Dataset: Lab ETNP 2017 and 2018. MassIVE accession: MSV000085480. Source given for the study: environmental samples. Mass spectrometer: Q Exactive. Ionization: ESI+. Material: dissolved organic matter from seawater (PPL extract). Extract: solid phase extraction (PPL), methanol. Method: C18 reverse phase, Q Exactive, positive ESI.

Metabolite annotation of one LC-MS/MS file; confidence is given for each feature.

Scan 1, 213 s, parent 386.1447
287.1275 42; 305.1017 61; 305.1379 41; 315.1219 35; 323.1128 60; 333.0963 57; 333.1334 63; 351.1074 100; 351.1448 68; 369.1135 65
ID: Likely formula C17H20O9 ([M+NH4]+, ion C17H24NO9+). (p = 0.94).
Peak assignments: 351.1074: C17H19O8+ (H2O + NH3 lost) | 333.0963: C17H17O7+ (2 H2O + NH3 lost) | 323.1128: C16H19O7+ (CH5NO2 lost) | 305.1017: C16H17O6+ (CH7NO3 lost)

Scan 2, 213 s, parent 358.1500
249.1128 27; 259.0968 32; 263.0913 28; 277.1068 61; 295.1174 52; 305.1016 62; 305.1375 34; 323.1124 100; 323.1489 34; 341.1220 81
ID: Likely formula C16H20O8 ([M+NH4]+, ion C16H24NO8+). (p = 0.96).
Peak assignments: 341.1220: C16H21O8+ (NH3 lost) | 323.1124: C16H19O7+ (H2O + NH3 lost) | 305.1016: C16H17O6+ (2 H2O + NH3 lost) | 295.1174: C15H19O6+ (CH5NO2 lost) | 277.1068: C15H17O5+ (CH7NO3 lost) | 263.0913: C14H15O5+ (C2H9NO3 lost) | 259.0968: C15H15O4+ (CH9NO4 lost) | 249.1128: C14H17O4+

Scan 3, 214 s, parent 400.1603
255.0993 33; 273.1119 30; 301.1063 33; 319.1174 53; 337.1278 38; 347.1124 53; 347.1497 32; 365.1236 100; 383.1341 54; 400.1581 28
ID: Likely formula C18H22O9 ([M+NH4]+, ion C18H26NO9+). (p = 0.96).
Peak assignments: 400.1581: precursor | 383.1341: C18H23O9+ (NH3 lost) | 365.1236: C18H21O8+ (H2O + NH3 lost) | 347.1124: C18H19O7+ (2 H2O + NH3 lost) | 337.1278: C17H21O7+ (CH5NO2 lost) | 319.1174: C17H19O6+ (CH7NO3 lost) | 301.1063: C17H17O5+ (CH9NO4 lost) | 273.1119: C16H17O4+

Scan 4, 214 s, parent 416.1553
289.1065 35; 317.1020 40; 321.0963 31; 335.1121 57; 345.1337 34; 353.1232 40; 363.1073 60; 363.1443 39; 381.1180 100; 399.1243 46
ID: Likely formula C18H22O10 ([M+NH4]+, ion C18H26NO10+). (p = 0.97).
Peak assignments: 381.1180: C18H21O9+ (H2O + NH3 lost) | 363.1073: C18H19O8+ (2 H2O + NH3 lost) | 353.1232: C17H21O8+ (CH5NO2 lost) | 335.1121: C17H19O7+ (CH7NO3 lost) | 321.0963: C16H17O7+ (C2H9NO3 lost) | 317.1020: C17H17O6+ (CH9NO4 lost) | 289.1065: C16H17O5+

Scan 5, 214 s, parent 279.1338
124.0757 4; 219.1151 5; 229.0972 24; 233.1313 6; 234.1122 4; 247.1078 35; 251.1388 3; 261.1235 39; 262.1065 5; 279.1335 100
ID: Composition C14H19N2O4+; not identified further. (p = 0.95).
Peak assignments: 279.1335: precursor | 262.1065: C14H16NO4+ (NH3 lost) | 261.1235: C14H17N2O3+ (H2O lost) | 251.1388: C13H19N2O3+ (CO lost) | 247.1078: C13H15N2O3+ (CH4O lost) | 234.1122: C13H16NO3+ (CH3NO lost) | 229.0972: C13H13N2O2+ (CH6O2 lost) | 124.0757: C7H10NO+

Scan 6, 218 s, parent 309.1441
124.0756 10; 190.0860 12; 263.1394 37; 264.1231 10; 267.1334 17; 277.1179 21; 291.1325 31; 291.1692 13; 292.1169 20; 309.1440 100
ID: Composition C15H21N2O5+; not identified further. (p = 0.99).
Peak assignments: 309.1440: precursor | 292.1169: C15H18NO5+ (NH3 lost) | 291.1325: C15H19N2O4+ (H2O lost) | 277.1179: C14H17N2O4+ (CH4O lost) | 267.1334: C13H19N2O4+ (C2H2O lost) | 264.1231: C14H18NO4+ (CH3NO lost) | 263.1394: C14H19N2O3+ (CH2O2 lost) | 190.0860: C11H12NO2+ | 124.0756: C7H10NO+

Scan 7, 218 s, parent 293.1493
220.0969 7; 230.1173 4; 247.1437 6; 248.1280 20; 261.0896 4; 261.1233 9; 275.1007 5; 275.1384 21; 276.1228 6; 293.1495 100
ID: Likely formula C15H20N2O4 ([M+H]+, ion C15H21N2O4+). (p = 0.74).
Peak assignments: 293.1495: precursor | 276.1228: C15H18NO4+ (NH3 lost) | 275.1384: C15H19N2O3+ (H2O lost) | 261.1233: C14H17N2O3+ (CH4O lost) | 248.1280: C14H18NO3+ (CH3NO lost) | 247.1437: C14H19N2O2+ (CH2O2 lost) | 230.1173: C14H16NO2+ (CH5NO2 lost) | 220.0969: C12H14NO3+ (C3H7NO lost)
Chance of each structure for C15H20N2O4 [M+H]+: Bripiodionen, CC(C)C1OC(=C2C(=O)C(CC(N)=O)N=C2O)C=CC1C: 0.06 | Epiderstatin, CC1CC(C)C(O)=NC1=CC(=O)CC1CC(=O)N=C(O)C1: 0.05 | not listed: 0.89

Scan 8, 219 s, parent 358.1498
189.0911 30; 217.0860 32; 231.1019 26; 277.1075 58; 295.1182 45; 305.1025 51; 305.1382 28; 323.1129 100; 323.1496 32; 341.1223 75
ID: Composition C16H24NO8+; not identified further. (p = 1.00).
Peak assignments: 341.1223: C16H21O8+ (NH3 lost) | 323.1129: C16H19O7+ (H2O + NH3 lost) | 305.1025: C16H17O6+ (2 H2O + NH3 lost) | 295.1182: C15H19O6+ (CH5NO2 lost) | 277.1075: C15H17O5+ (CH7NO3 lost) | 231.1019: C14H15O3+ | 217.0860: C13H13O3+ | 189.0911: C12H13O2+

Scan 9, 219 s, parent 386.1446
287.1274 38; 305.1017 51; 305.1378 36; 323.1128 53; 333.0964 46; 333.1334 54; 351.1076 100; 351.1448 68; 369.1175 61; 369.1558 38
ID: Likely formula C17H20O9 ([M+NH4]+, ion C17H24NO9+). (p = 0.94).
Peak assignments: 369.1175: C17H21O9+ (NH3 lost) | 351.1076: C17H19O8+ (H2O + NH3 lost) | 333.0964: C17H17O7+ (2 H2O + NH3 lost) | 323.1128: C16H19O7+ (CH5NO2 lost) | 305.1017: C16H17O6+ (CH7NO3 lost)

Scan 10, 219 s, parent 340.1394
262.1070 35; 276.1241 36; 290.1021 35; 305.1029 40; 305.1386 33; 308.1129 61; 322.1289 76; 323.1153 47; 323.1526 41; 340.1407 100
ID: Composition C16H22NO7+; not identified further. (p = 1.00).
Peak assignments: 340.1407: precursor | 322.1289: C16H20NO6+ (H2O lost) | 308.1129: C15H18NO6+ (CH4O lost) | 305.1029: C16H17O6+ (H2O + NH3 lost) | 290.1021: C15H16NO5+ (CH6O2 lost) | 276.1241: C15H18NO4+ (CH2O2 + H2O lost) | 262.1070: C14H16NO4+ (C2H6O3 lost)

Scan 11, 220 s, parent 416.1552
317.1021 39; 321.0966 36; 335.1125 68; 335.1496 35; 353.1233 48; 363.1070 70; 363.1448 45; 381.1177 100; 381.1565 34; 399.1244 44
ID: Likely formula C18H22O10 ([M+NH4]+, ion C18H26NO10+). (p = 0.98).
Peak assignments: 381.1177: C18H21O9+ (H2O + NH3 lost) | 363.1070: C18H19O8+ (2 H2O + NH3 lost) | 353.1233: C17H21O8+ (CH5NO2 lost) | 335.1125: C17H19O7+ (CH7NO3 lost) | 321.0966: C16H17O7+ (C2H9NO3 lost) | 317.1021: C17H17O6+ (CH9NO4 lost)

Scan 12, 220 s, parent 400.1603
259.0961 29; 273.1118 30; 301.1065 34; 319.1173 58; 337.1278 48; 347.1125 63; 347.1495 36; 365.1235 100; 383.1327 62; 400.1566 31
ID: Likely formula C18H22O9 ([M+NH4]+, ion C18H26NO9+). (p = 0.97).
Peak assignments: 400.1566: precursor | 383.1327: C18H23O9+ (NH3 lost) | 365.1235: C18H21O8+ (H2O + NH3 lost) | 347.1125: C18H19O7+ (2 H2O + NH3 lost) | 337.1278: C17H21O7+ (CH5NO2 lost) | 319.1173: C17H19O6+ (CH7NO3 lost) | 301.1065: C17H17O5+ (CH9NO4 lost) | 273.1118: C16H17O4+ | 259.0961: C15H15O4+

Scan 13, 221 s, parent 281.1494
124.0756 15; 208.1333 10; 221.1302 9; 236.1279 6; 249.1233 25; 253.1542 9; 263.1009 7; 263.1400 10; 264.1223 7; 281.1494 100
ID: Composition C14H21N2O4+; not identified further. (p = 0.91).
Peak assignments: 281.1494: precursor | 264.1223: C14H18NO4+ (NH3 lost) | 263.1400: C14H19N2O3+ (H2O lost) | 253.1542: C13H21N2O3+ (CO lost) | 249.1233: C13H17N2O3+ (CH4O lost) | 236.1279: C13H18NO3+ (CH3NO lost) | 208.1333: C12H18NO2+ (C2H3NO2 lost) | 124.0756: C7H10NO+

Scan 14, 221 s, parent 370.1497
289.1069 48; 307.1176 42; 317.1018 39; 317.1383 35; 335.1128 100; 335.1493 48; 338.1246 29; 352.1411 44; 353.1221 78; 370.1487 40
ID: Composition C17H24NO8+; not identified further. (p = 0.99).
Peak assignments: 370.1487: precursor | 353.1221: C17H21O8+ (NH3 lost) | 338.1246: C16H20NO7+ (CH4O lost) | 335.1128: C17H19O7+ (H2O + NH3 lost) | 317.1018: C17H17O6+ (2 H2O + NH3 lost) | 307.1176: C16H19O6+ (CH5NO2 lost) | 289.1069: C16H17O5+ (CH7NO3 lost)

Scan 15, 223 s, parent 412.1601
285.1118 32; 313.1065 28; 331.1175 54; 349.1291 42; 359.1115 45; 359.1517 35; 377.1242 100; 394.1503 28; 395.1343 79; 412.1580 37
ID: Composition C19H26NO9+; not identified further. (p = 1.00).
Peak assignments: 412.1580: precursor | 395.1343: C19H23O9+ (NH3 lost) | 394.1503: C19H24NO8+ (H2O lost) | 377.1242: C19H21O8+ (H2O + NH3 lost) | 359.1115: C19H19O7+ (2 H2O + NH3 lost) | 349.1291: C18H21O7+ (CH5NO2 lost) | 331.1175: C18H19O6+ (CH7NO3 lost) | 313.1065: C18H17O5+ (CH9NO4 lost) | 285.1118: C17H17O4+

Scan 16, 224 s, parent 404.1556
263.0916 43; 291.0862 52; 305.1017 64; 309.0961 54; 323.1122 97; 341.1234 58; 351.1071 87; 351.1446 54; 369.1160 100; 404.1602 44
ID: Likely formula C17H22O10 ([M+NH4]+, ion C17H26NO10+). (p = 0.93).
Peak assignments: 369.1160: C17H21O9+ (H2O + NH3 lost) | 351.1071: C17H19O8+ (2 H2O + NH3 lost) | 341.1234: C16H21O8+ (CH5NO2 lost) | 323.1122: C16H19O7+ (CH7NO3 lost) | 309.0961: C15H17O7+ (C2H9NO3 lost) | 305.1017: C16H17O6+ (CH9NO4 lost) | 291.0862: C15H15O6+ | 263.0916: C14H15O5+

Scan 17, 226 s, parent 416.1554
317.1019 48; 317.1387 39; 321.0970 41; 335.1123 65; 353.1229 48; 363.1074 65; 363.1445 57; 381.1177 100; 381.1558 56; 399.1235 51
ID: Likely formula C18H22O10 ([M+NH4]+, ion C18H26NO10+). (p = 0.96).
Peak assignments: 381.1177: C18H21O9+ (H2O + NH3 lost) | 363.1074: C18H19O8+ (2 H2O + NH3 lost) | 353.1229: C17H21O8+ (CH5NO2 lost) | 335.1123: C17H19O7+ (CH7NO3 lost) | 321.0970: C16H17O7+ (C2H9NO3 lost) | 317.1019: C17H17O6+ (CH9NO4 lost)

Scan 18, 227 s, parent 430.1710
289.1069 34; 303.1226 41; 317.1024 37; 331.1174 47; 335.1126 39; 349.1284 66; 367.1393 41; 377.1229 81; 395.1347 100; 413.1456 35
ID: Likely formula C19H24O10 ([M+NH4]+, ion C19H28NO10+). (p = 0.94).
Peak assignments: 413.1456: C19H25O10+ (NH3 lost) | 395.1347: C19H23O9+ (H2O + NH3 lost) | 377.1229: C19H21O8+ (2 H2O + NH3 lost) | 367.1393: C18H23O8+ (CH5NO2 lost) | 349.1284: C18H21O7+ (CH7NO3 lost) | 335.1126: C17H19O7+ (C2H9NO3 lost) | 331.1174: C18H19O6+ (CH9NO4 lost) | 317.1024: C17H17O6+ | 303.1226: C17H19O5+ | 289.1069: C16H17O5+

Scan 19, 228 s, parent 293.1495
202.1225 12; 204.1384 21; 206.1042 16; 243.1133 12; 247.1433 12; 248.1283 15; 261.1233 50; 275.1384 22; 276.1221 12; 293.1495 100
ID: Composition C15H21N2O4+; not identified further. (p = 0.99).
Peak assignments: 293.1495: precursor | 276.1221: C15H18NO4+ (NH3 lost) | 275.1384: C15H19N2O3+ (H2O lost) | 261.1233: C14H17N2O3+ (CH4O lost) | 248.1283: C14H18NO3+ (CH3NO lost) | 247.1433: C14H19N2O2+ (CH2O2 lost) | 243.1133: C14H15N2O2+ (CH6O2 lost) | 206.1042: C11H14N2O2+• | 204.1384: C13H18NO+ (C2H3NO3 lost) | 202.1225: C13H16NO+ (C2H5NO3 lost)

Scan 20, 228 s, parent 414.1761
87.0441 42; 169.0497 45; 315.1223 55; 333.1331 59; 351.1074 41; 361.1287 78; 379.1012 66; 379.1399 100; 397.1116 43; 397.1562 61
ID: Likely formula C19H24O9 ([M+NH4]+, ion C19H28NO9+). (p = 0.97).
Peak assignments: 379.1399: C19H23O8+ (H2O + NH3 lost) | 361.1287: C19H21O7+ (2 H2O + NH3 lost) | 351.1074: C17H19O8+ (C2H9NO lost) | 333.1331: C18H21O6+ (CH7NO3 lost) | 315.1223: C18H19O5+ (CH9NO4 lost) | 169.0497: C8H9O4+ | 87.0441: C4H7O2+
